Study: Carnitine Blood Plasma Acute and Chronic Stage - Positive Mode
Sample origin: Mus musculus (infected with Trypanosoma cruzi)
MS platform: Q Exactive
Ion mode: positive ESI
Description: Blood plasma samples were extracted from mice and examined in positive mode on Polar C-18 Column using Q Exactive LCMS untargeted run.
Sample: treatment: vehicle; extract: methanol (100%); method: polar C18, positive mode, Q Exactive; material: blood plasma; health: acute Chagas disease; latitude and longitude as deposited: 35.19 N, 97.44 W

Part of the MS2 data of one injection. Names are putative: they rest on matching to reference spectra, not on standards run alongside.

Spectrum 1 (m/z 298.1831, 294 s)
msms = [(55.0550, 0.16, "C4H7+"), (67.0548, 0.63, "C5H7+"), (69.0705, 0.09, "C5H9+"), (79.0547, 0.68, "C6H7+"), (81.0706, 0.39, "C6H9+"), (87.0446, 0.09, "C4H7O2+"), (91.0547, 0.66, "C7H7+"), (93.0702, 0.51, "C7H9+"), (95.0859, 0.35, "C7H11+"), (97.0110, 0.15, "C5H5S+"), (105.0701, 0.65, "C8H9+ (C8H19NO2S lost)"), (107.0861, 0.22, "C8H11+ (C8H17NO2S lost)"), (109.1013, 0.26, "C8H13+ (C8H15NO2S lost)"), (115.0576, 0.35, "C6H11S+ (C10H17NO2 lost)"), (117.0704, 0.09, "C9H9+ (C7H19NO2S lost)"), (119.0858, 0.70, "C9H11+ (C7H17NO2S lost)"), (121.1014, 0.23, "C9H13+ (C7H15NO2S lost)"), (131.0855, 0.15, "C10H11+ (C6H17NO2S lost)"), (133.1013, 0.33, "C10H13+ (C6H15NO2S lost)"), (147.1170, 0.07, "C11H15+ (C5H13NO2S lost)"), (159.1169, 0.09, "C12H15+ (C4H13NO2S lost)"), (161.0960, 0.15, "C11H13O+ (C5H15NOS lost)"), (161.1324, 1.00, "C12H17+ (C4H11NO2S lost)"), (175.1474, 0.06), (187.1479, 0.08, "C14H19+ (C2H9NO2S lost)"), (221.1364, 0.21), (233.8988, 0.15), (281.1566, 0.56, "C16H25O2S+ (NH3 lost)")]
Result: Level 4: C16H28NO2S+.

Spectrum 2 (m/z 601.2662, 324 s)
msms = [(212.1310, 0.04), (225.1022, 0.05, "C14H13N2O+"), (227.1159, 0.03), (240.1266, 0.03), (243.1122, 0.04), (271.1418, 0.09, "C11H19N4O4+"), (285.1225, 0.05), (299.1385, 1.00, "C17H19N2O3+"), (301.1535, 0.04), (303.1346, 0.15, "C16H19N2O4+")]
Result: The ion is C33H37N4O7+. Likely class: Tetrapyrroles and derivatives.

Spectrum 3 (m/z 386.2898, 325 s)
msms = [(55.0549, 0.05, "C4H7+"), (60.0816, 0.07, "C3H10N+"), (66.0707, 0.05), (67.0548, 0.21, "C5H7+"), (71.0598, 0.11), (81.0704, 0.10, "C6H9+"), (83.0859, 0.10, "C6H11+"), (85.0289, 0.13, "C4H5O2+"), (95.0860, 0.42, "C7H11+"), (109.1015, 0.25, "C8H13+"), (161.1069, 0.05), (254.2692, 0.05), (386.2909, 1.00, "C21H40NO5+ (precursor)")]
Result: The ion is C21H40NO5+.

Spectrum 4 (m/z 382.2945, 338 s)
msms = [(60.0815, 0.14, "C3H10N+"), (67.0549, 0.02), (69.0705, 0.44, "C5H9+"), (81.0703, 0.07, "C6H9+"), (83.0859, 0.05, "C6H11+"), (85.0289, 0.77, "C4H5O2+"), (95.0857, 0.03), (109.1013, 0.10, "C8H13+"), (123.1169, 0.07, "C9H15+"), (144.1019, 0.03), (382.2947, 1.00, "C22H40NO4+ (precursor)")]
Result: [M+H]+ of CAR 15:2, C22H39NO4 (rule-based lipid annotation).

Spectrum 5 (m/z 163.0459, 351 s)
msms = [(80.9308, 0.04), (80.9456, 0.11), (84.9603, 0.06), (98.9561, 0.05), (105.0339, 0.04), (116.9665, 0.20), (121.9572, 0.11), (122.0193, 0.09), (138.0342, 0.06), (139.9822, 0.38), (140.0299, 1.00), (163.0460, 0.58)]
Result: No annotation.

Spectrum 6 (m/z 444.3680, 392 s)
msms = [(60.0815, 0.10, "C3H10N+"), (85.0289, 1.00, "C4H5O2+"), (145.0492, 0.03), (444.3683, 0.70, "C25H50NO5+ (precursor)")]
Result: [M+H]+ of CAR 18:0;O, C25H49NO5 (rule-based lipid annotation).

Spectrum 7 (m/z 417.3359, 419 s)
msms = [(67.0547, 0.23, "C5H7+"), (69.0705, 0.24, "C5H9+"), (79.0547, 0.11, "C6H7+"), (81.0704, 0.43, "C6H9+"), (93.0703, 0.22, "C7H9+"), (95.0859, 0.43, "C7H11+"), (97.0652, 0.72, "C6H9O+"), (98.9847, 0.17), (105.0700, 0.14, "C8H9+"), (107.0859, 0.19, "C8H11+"), (109.1013, 0.25, "C8H13+"), (119.0859, 0.16, "C9H11+"), (121.1013, 0.17, "C9H13+"), (123.1167, 0.11, "C9H15+"), (133.1014, 0.12, "C10H13+"), (135.1167, 0.11, "C10H15+"), (145.1009, 0.14, "C11H13+"), (147.1166, 0.13, "C11H15+"), (149.0956, 0.16, "C10H13O+"), (149.1323, 0.10, "C11H17+"), (155.0102, 0.32), (161.1322, 0.10, "C12H17+"), (173.1327, 0.10, "C13H17+"), (177.1274, 0.28, "C12H17O+"), (263.2366, 0.14, "C18H31O+ (C9H14O2 lost)"), (269.1898, 0.21), (381.3145, 0.74, "C27H41O+ (2 H2O lost)"), (417.3353, 1.00, "C27H45O3+ (precursor)")]
Result: The ion is C27H45O3+. Likely class: Steroids and steroid derivatives.

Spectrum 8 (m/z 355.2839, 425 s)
msms = [(55.0550, 0.20, "C4H7+"), (57.0342, 0.15, "C3H5O+"), (57.0706, 0.28, "C4H9+"), (67.0548, 0.25, "C5H7+"), (69.0705, 0.29, "C5H9+"), (71.0861, 0.15, "C5H11+"), (81.0704, 0.33, "C6H9+"), (83.0860, 0.29, "C6H11+"), (85.1016, 0.31, "C6H13+"), (93.0705, 0.07, "C7H9+"), (95.0859, 0.39, "C7H11+"), (97.1016, 0.26, "C7H13+"), (109.1013, 0.15, "C8H13+"), (111.1171, 0.11, "C8H15+"), (113.0962, 0.17, "C7H13O+"), (121.1012, 0.06, "C9H13+"), (123.1168, 0.09, "C9H15+"), (135.1170, 0.06, "C10H15+"), (218.8687, 0.07), (245.2261, 0.07, "C18H29+ (C3H10O4 lost)"), (253.2520, 0.09), (256.0238, 0.08), (263.2366, 0.10, "C18H31O+ (C3H8O3 lost)"), (272.9906, 0.05), (299.2575, 0.33, "C18H35O3+ (C3H4O lost)"), (308.9001, 0.07), (314.0295, 0.12), (355.2832, 1.00, "C21H39O4+ (precursor)")]
Result: The ion is C21H39O4+.

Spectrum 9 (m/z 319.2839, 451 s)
msms = [(57.0706, 0.67, "C4H9+"), (67.0553, 0.05), (69.0708, 0.05), (71.0861, 0.37, "C5H11+"), (85.1017, 0.21, "C6H13+"), (86.0970, 0.06), (89.0602, 1.00), (112.0417, 0.04), (133.0859, 0.26), (151.0965, 0.55, "C6H15O4+ (C12H24 lost)"), (181.8721, 0.06), (194.1703, 0.05), (283.6900, 0.06), (301.1423, 0.08)]
Result: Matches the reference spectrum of Triethylene Glycol Monododecyl Ether. Formula C18H38O4, ion [M+H]+, structure CCCCCCCCCCCCOCCOCCOCCO. The spectrum does not place double bonds or branches.

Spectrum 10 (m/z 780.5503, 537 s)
msms = [(55.0550, 0.07, "C4H7+"), (56.0502, 0.05, "C3H6N+"), (57.0706, 0.16, "C4H9+"), (60.0815, 0.03), (67.0548, 0.29, "C5H7+"), (69.0705, 0.08, "C5H9+"), (71.0735, 0.19), (71.0861, 0.11, "C5H11+"), (79.0547, 0.07, "C6H7+"), (81.0704, 0.28, "C6H9+"), (83.0860, 0.07, "C6H11+"), (85.1016, 0.07, "C6H13+"), (86.0968, 1.00, "C5H12N+"), (91.0546, 0.05, "C7H7+"), (93.0703, 0.07, "C7H9+"), (95.0859, 0.24, "C7H11+"), (107.0858, 0.04), (109.1014, 0.09, "C8H13+"), (123.1169, 0.04), (124.9999, 0.14), (146.9817, 0.94, "C2H5NaO4P+"), (184.0733, 0.60), (575.5030, 0.08), (597.4849, 0.51), (721.4768, 0.31, "C39H71NaO8P+ (C3H9N lost)"), (780.5498, 0.26, "C42H80NNaO8P+ (precursor)")]
Result: [M+Na]+ of PC 34:2, C42H80NO8P. This ion alone may not settle the call.
